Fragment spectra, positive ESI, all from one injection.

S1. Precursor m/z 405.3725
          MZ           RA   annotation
     57.0706           32      C4H9+
     69.0706           49      C5H9+
     71.0860           76     C5H11+
     83.0132           34    C4H3O2+
     92.0191           38
     92.0243           31
    109.1011           30     C8H13+
    125.0598           30    C7H9O2+
    139.0753          335   C8H11O2+
    153.0906           45   C9H13O2+
    167.1065           80  C10H15O2+
    181.1225          141  C11H17O2+
    195.0359           29
    195.1380          111  C12H19O2+
    209.1530          102
    223.1695           29  C14H23O2+
    387.3622           29 C27H47O+ loss of H2O
    405.3723         1000 C27H49O2+ (precursor)
-> Precursor ion composition C27H49O2+; no structure assigned. Retention 736 s.

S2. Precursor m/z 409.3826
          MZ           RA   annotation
     69.0705          336      C5H9+
     81.0704          651      C6H9+
     83.0860          186     C6H11+
     93.0702          174      C7H9+
     95.0859          681     C7H11+
    107.0857          248     C8H11+
    109.1013          468     C8H13+
    121.1014          274     C9H13+
    123.1169          291     C9H15+
    133.1013          147    C10H13+
    135.1171          225    C10H15+
    137.1326          165    C10H17+
    147.1163          157    C11H15+
    149.1324          213    C11H17+
    161.1319          180
    163.1476          154
    177.1635          155    C13H21+
    409.3825         1000 C30H49+ (precursor)
-> Composition C30H49+; not identified further. Confidence 1.00. Retention 738 s.

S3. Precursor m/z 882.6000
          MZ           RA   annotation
     86.0970          180    C5H12N+
    124.9996          108   C2H6O4P+
    184.0732         1000 C5H15NO4P+
    185.0769           25
    882.6024           79 C52H85NO8P+ (precursor)
-> phosphatidylcholine; PC 44:10; C52H84NO8P; [M+H]+. Retention 749 s.

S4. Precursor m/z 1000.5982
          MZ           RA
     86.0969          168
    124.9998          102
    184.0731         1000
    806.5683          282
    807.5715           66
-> No annotation. Retention 776 s.

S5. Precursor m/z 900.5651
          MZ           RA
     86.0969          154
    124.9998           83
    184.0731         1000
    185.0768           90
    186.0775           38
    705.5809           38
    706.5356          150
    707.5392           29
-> Unassigned. Retention 795 s.

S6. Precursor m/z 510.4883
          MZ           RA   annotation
     57.0708          121      C4H9+
     71.0863          180     C5H11+
     81.0703           55      C6H9+
     82.0658          159     C5H8N+
     85.1015           86     C6H13+
     95.0858           70     C7H11+
    224.2375           79   C15H30N+
    236.2369         1000
    237.2403           75
    250.2519          184
    252.2691          115   C17H34N+
    254.2471          125
    264.2681          969
    282.2795          125  C18H36NO+
    469.3293           65
    474.4678          103 C32H60NO+ loss of 2 H2O
    492.4772          582
    493.4789           61
-> ceramide; Cer 32:1;O2; C32H63NO3; [M+H]+. Retention 832 s.

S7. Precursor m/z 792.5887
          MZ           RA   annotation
     60.0815           37
     86.0970          196    C5H12N+
    104.1074           20
    124.9998          108   C2H6O4P+
    146.9817           37
    184.0732         1000 C5H15NO4P+
    185.0769           34
    650.5224           46
    651.5231           22
    792.5883           95 C46H83NO7P+ (precursor)
-> [M+H]+ of PC O-38:6, C46H82NO7P. Confidence 0.90. Retention 832 s.

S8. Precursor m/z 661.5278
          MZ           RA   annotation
     55.0551           71      C4H7+
     67.0549          148      C5H7+
     69.0706          122      C5H9+
     79.0547          111      C6H7+
     81.0704           83      C6H9+
     83.0860          129     C6H11+
     93.0702          112      C7H9+
     95.0858          126     C7H11+
     97.1014           92     C7H13+
    107.0859           78     C8H11+
    184.0732           83 C5H15NO4P+
    264.2682          829
    280.2629          315
    502.4983          484  C34H64NO+
    503.4998           84
    520.5088         1000 C34H66NO2+
    521.5132          159
    643.5158           99
-> Composition C36H74N2O6P+; not identified further. Confidence 1.00. Retention 832 s.

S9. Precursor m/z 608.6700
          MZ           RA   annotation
     55.0550            9      C4H7+
     57.0707           25      C4H9+
     58.0659           10     C3H8N+
     69.0705           19      C5H9+
     71.0861           19     C5H11+
     83.0861           14     C6H11+
     85.1015            8     C6H13+
     89.0602            6
     92.0234            7
     97.1013            8     C7H13+
    284.3308           36
    338.3776           27
    590.6597           59 C41H84N+ loss of H2O
    591.6587           10
    608.6693         1000 C41H86NO+ (precursor)
-> Composition C41H86NO+; not identified further. Confidence 0.99. Retention 857 s.

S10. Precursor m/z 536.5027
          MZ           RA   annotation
     56.0503           45     C3H6N+
     67.0549           36
     69.0706           31
     79.0548           30
     81.0705           36
     82.0657           91     C5H8N+
     83.0860           28
     93.0702           22
     95.0859           39
    121.1013           21
    252.2681          213
    264.2681         1000
    265.2720           64
    272.2580           23
    282.2790           83  C18H36NO+
    506.4932           65 C33H64NO2+ loss of CH2O
    518.4931          155 C34H64NO2+ loss of H2O
    536.5034          191 C34H66NO3+ (precursor)
-> Fragments are those of a ceramide. Mass fits Cer 18:1;O2/16:1, C34H65NO3, as [M+H]+. Retention 872 s.

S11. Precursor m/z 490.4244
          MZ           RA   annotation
     57.0707           50      C4H9+
     69.0706           86      C5H9+
     71.0862           66     C5H11+
     83.0860           62     C6H11+
     85.1017           45     C6H13+
     92.0191           24
     97.1015           74     C7H13+
    111.1170           62     C8H15+
    135.0807           37    C9H11O+
    147.0804           57   C10H11O+
    149.0961           61   C10H13O+
    153.0909           38   C9H13O2+
    165.0908          423  C10H13O2+
    207.1013         1000  C12H15O3+
    208.1050           46
    431.3867           26
    473.3988          424
    474.4013           59
-> Putatively alpha-TOCHOPHERYL ACETATE (C31H52O3, [M+NH4]+): CC(=O)Oc1c(C)c(C)c2c(c1C)CCC(C)(CCCC(C)CCCC(C)CCCC(C)C)O2 Chain, branch and double-bond positions are not determined. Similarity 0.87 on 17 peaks. Retention 889 s.

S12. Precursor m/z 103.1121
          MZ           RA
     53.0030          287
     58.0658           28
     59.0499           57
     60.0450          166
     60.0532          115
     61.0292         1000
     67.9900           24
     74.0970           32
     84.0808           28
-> Unknown. Retention 891 s.

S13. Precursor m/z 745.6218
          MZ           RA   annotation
     60.0816           30
     67.0548           52      C5H7+
     69.0705           61      C5H9+
     81.0704           63      C6H9+
     83.0609           28
     83.0860           55     C6H11+
     86.0969          160    C5H12N+
     95.0859           74     C7H11+
     97.1016           37
    109.1014           33
    121.1012           36
    124.9998           83   C2H6O4P+
    135.1168           31
    184.0731         1000 C5H15NO4P+
    185.0768           28
    603.5344          166
    604.5374          150
    745.6173           42 C42H86N2O6P+ (precursor)
-> [M+H]+ of SM 37:1;O2, C42H85N2O6P (rule-based lipid annotation). Retention 897 s.

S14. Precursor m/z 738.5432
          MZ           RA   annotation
     67.0549          181      C5H7+
     74.0971         1000    C4H12N+
     75.1004          138
     76.0763          328   C3H10NO+
     79.0548          151      C6H7+
     81.0705          136      C6H9+
     91.0547          123      C7H7+
     93.0703          138      C7H9+
     95.0860          128     C7H11+
    105.0701           93      C8H9+
    107.0856           69     C8H11+
    119.0856          112     C9H11+
    121.1011           67     C9H13+
    133.1011           75    C10H13+
    280.2997          130
    361.2732          688
    378.2766          337 C23H38O4+•
    597.5239           81  C40H69O3+
-> Composition C42H77NO7P+; not identified further. Confidence 0.98. Retention 897 s.

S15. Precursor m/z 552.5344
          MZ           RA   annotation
     67.0550           54      C5H7+
     81.0706           69      C6H9+
     82.0658          203     C5H8N+
     95.0858           75     C7H11+
    236.2369           82
    238.2522           71
    250.2527          710   C17H32N+
    251.2558           48
    252.2674           71
    264.2682         1000
    265.2716           73
    268.2633           82  C17H34NO+
    278.2840          282
    282.2787          105
    292.2996          118
    516.5135           88
    534.5231          520
    535.5285          126
-> [M+H]+ of Cer 35:1;O2, C35H69NO3 (rule-based lipid annotation). Retention 914 s.

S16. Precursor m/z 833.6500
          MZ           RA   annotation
     60.0814           32
     71.0736           62
     86.0970          572    C5H12N+
     95.0858           28
    104.1072           33
    116.9681           65
    124.9998          115
    146.9816          381 C2H5NaO4P+
    184.0732         1000
    185.0767          108
    195.0363           56
    237.0822           46
    610.5906           30
    650.5842          486
    651.5896           94
    774.5766          195
    775.5779           32
    833.6496          615 C47H91N2NaO6P+ (precursor)
-> Composition C47H91N2NaO6P+; not identified further. Class: Sphingolipids. Confidence 0.99. Retention 933 s.

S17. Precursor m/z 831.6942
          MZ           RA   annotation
     60.0815           32
     86.0969          169    C5H12N+
    124.9998          101   C2H6O4P+
    184.0731         1000 C5H15NO4P+
    185.0766           22
    831.6927           41 C47H96N2O7P+ (precursor)
-> Composition C47H96N2O7P+; not identified further. Another ion of the same compound would help confirm this. Confidence 0.94. Retention 936 s.

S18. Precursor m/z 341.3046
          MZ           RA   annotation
     55.0550           32      C4H7+
     57.0342          126     C3H5O+
     57.0707          339      C4H9+
     67.0549           83      C5H7+
     69.0705           89      C5H9+
     71.0862          351     C5H11+
     81.0705          145      C6H9+
     83.0860          122     C6H11+
     85.1018          176     C6H13+
     95.0858          147     C7H11+
     97.1016          100     C7H13+
    109.1016          121     C8H13+
    111.1170           27     C8H15+
    123.1173           27     C9H15+
    285.2782           29
    299.0619           36
    299.2578           27
    341.3046         1000 C21H41O3+ (precursor)
-> [M+H-H2O]+ of MG 18:0, C21H42O4. Confidence 0.92. Retention 992 s.

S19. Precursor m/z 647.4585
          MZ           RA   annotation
     57.0707          179      C4H9+
     71.9408           43
     91.0547           34      C7H7+
    133.1012           19    C10H13+
    147.1167          270    C11H15+
    161.1323           22    C12H17+
    189.1635           37    C14H21+
    235.0517          192 C12H12O3P+
    262.2519           26
    264.2679           68
    291.1143          175
    347.1768          162
    385.2291           35
    441.2918          175
    442.2941           23
    591.3986           33 C38H56O3P+ loss of C4H8
    630.6166           17
    647.4583         1000 C42H64O3P+ (precursor)
-> Likely formula C42H63O3P ([M+H]+, ion C42H64O3P+). Class: Benzene and substituted derivatives. Confidence 0.95. Retention 999 s.
Chance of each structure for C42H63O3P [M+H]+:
  Irgafos 168, CC(C)(C)c1ccc(OP(Oc2ccc(C(C)(C)C)cc2C(C)(C)C)Oc2ccc(C(C)(C)C)cc2C(C)(C)C)c(C(C)(C)C)c1, p=30%
  tris(3,5-ditert-butylphenyl) phosphite, CC(C)(C)c1cc(OP(Oc2cc(C(C)(C)C)cc(C(C)(C)C)c2)Oc2cc(C(C)(C)C)cc(C(C)(C)C)c2)cc(C(C)(C)C)c1, p=7%
  other, p=63%

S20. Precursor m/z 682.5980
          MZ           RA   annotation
     57.0700          114      C4H9+
     67.0542          134      C5H7+
     69.0698          184      C5H9+
     71.0490          332     C4H7O+
     71.0854          186     C5H11+
     81.0696          232      C6H9+
     83.0861          206     C6H11+
     85.1008           99     C6H13+
     95.0859          316     C7H11+
     97.1016          119     C7H13+
    109.1014          157     C8H13+
    121.1013          105     C9H13+
    135.1169           92    C10H15+
    383.3150          601
    409.3308         1000
    410.3341           95
    577.5188          466  C37H69O4+
    578.5226           72
-> triacylglycerol; TG 38:1; C41H76O6; [M+NH4]+. Retention 1003 s.

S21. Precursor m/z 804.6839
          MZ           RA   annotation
     60.0815           39
     81.0705           26
     86.0969          174    C5H12N+
     95.0860           26
    124.9999           81   C2H6O4P+
    184.0731         1000 C5H15NO4P+
    185.0766           44
    264.2681          112
    292.2993           61
    786.7665           46
    804.6852           98 C46H95NO7P+ (precursor)
-> ether phosphatidylcholine; PC O-38:0; C46H94NO7P; [M+H]+. Retention 1005 s.

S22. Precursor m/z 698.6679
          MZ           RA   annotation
     60.0452         1000    C2H6NO+
     67.0548          160      C5H7+
     69.0705          212      C5H9+
     81.0704          327      C6H9+
     83.0861          203     C6H11+
     86.0605          167    C4H8NO+
     93.0703          174      C7H9+
     95.0859          363     C7H11+
    107.0857          189     C8H11+
    109.1013          212     C8H13+
    121.1012          206     C9H13+
    135.1168          172    C10H15+
    264.2684          324   C18H34N+
    268.2634          212  C17H34NO+
    282.2787          569
    300.2901          177 C18H38NO2+
    680.6541          812
    698.6648          603 C43H88NO5+ (precursor)
-> Likely formula C43H87NO5 ([M+H]+, ion C43H88NO5+). Confidence 0.95. Retention 1014 s.

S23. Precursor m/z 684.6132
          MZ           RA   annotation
     57.0707          241      C4H9+
     67.0549           94      C5H7+
     69.0706           84      C5H9+
     71.0862          487     C5H11+
     81.0705          188      C6H9+
     83.0861          138     C6H11+
     85.1017          155     C6H13+
     95.0859          242     C7H11+
     97.1015           99     C7H13+
     99.0809          194    C6H11O+
    109.1015          133     C8H13+
    123.1169           61     C9H15+
    131.0855          262    C10H11+
    239.2361           67
    411.3464         1000
    412.3498           97
    551.5033          384  C35H67O4+
    552.5051           57
-> Lipid: TG 38:0 (C41H78O6, [M+NH4]+). Retention 1029 s.

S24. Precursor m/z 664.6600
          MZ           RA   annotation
     69.0706           40
     81.0704           77      C6H9+
     82.0657          109     C5H8N+
     83.0861           43     C6H11+
     93.0703           41      C7H9+
     95.0859           73     C7H11+
    109.1015           50     C8H13+
    135.1169           39
    264.2682          300
    266.2838           94
    278.2838         1000
    279.2877           64
    296.2943          104
    369.3512          116
    370.3542           46
    628.6373           52
    646.6487          331
    647.6539           57
-> Level 3: Cer 43:1;O2 | C43H85NO3 | [M+H]+. Retention 1037 s.

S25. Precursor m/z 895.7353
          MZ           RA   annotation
     67.0549          217      C5H7+
     69.0705          111      C5H9+
     79.0547          119      C6H7+
     81.0705          232      C6H9+
     93.0703          141      C7H9+
     95.0860          207     C7H11+
    109.1015          102     C8H13+
    116.9680           85
    121.1012           92     C9H13+
    195.0357          107
    319.2239          232
    596.4746          113
    597.4791           80
    598.4897          100
    599.4946          105
    613.4806          167 C37H66NaO5+
    639.4955          137
    895.7358         1000 C55H100NaO7+ (precursor)
-> Ion formula probably C55H100NaO7+. Retention 1042 s.

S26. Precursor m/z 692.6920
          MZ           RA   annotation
     67.0550           75      C5H7+
     69.0706           78      C5H9+
     81.0706          116      C6H9+
     82.0657          218     C5H8N+
     95.0859          120     C7H11+
    250.2525          287
    252.2687          110   C17H34N+
    264.2682         1000
    265.2714           77
    266.2835           67
    278.2840          596
    282.2794          106  C18H36NO+
    292.2996          535
    296.2952           73  C19H38NO+
    306.3163           80   C21H40N+
    656.6691           95
    674.6801          596
    675.6841          121
-> Level 3: Cer 45:1;O2 | C45H89NO3 | [M+H]+. Retention 1065 s.

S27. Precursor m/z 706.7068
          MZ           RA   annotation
     67.0550           65      C5H7+
     81.0705           72      C6H9+
     82.0658          191     C5H8N+
     93.0704           55      C7H9+
     95.0860           77     C7H11+
    252.2681           78
    264.2683         1000
    265.2725           62
    278.2847           68   C19H36N+
    280.2994           68
    282.2784           92
    292.2997          876
    293.3029           62
    310.3102          107
    320.3309          147
    670.6850           93
    688.6960          513
    689.7019          110
-> Cer 46:1;O2, C46H91NO3, [M+H]+; ceramide by its class-specific fragments. Retention 1076 s.

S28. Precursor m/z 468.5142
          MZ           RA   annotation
     52.0548           11
     52.0575           45
     57.0707           64      C4H9+
     58.0660          101     C3H8N+
     69.0706           40      C5H9+
     71.0862           66     C5H11+
     83.0862            9
     85.1017           52     C6H13+
     89.0602            8
     92.0184            8
     92.0236           27
    300.3274            7
    338.3781          229   C23H48N+
    339.3840           41
    340.3935          111
    356.3886          213  C23H50NO+
    357.3919           11
    468.5136         1000 C31H66NO+ (precursor)
-> Likely formula C31H66NO ([M]+, ion C31H66NO+). Confidence 0.90. Retention 1102 s.

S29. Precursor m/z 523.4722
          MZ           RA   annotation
     55.0550           35      C4H7+
     57.0707          404      C4H9+
     67.0550          213      C5H7+
     69.0706          156      C5H9+
     71.0862          472     C5H11+
     81.0706          254      C6H9+
     83.0860          162     C6H11+
     85.1018          289     C6H13+
     95.0859          382     C7H11+
     96.0893           27
     97.1014           88     C7H13+
    109.1018          165     C8H13+
    111.1172           34     C8H15+
    123.1168           94     C9H15+
    137.1328           24    C10H17+
    415.7435           29
    431.4539           23
    523.4714         1000 C33H63O4+ (precursor)
-> Likely formula C33H64O5 ([M+H-H2O]+, ion C33H63O4+). Confidence 0.94. Retention 1117 s.

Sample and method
Organism: Homo sapiens
Acquired on: Q-Exactive MS
Study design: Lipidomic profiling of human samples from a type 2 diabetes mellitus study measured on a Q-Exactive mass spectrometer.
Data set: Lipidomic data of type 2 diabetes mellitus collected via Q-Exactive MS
Keywords: metabolomics
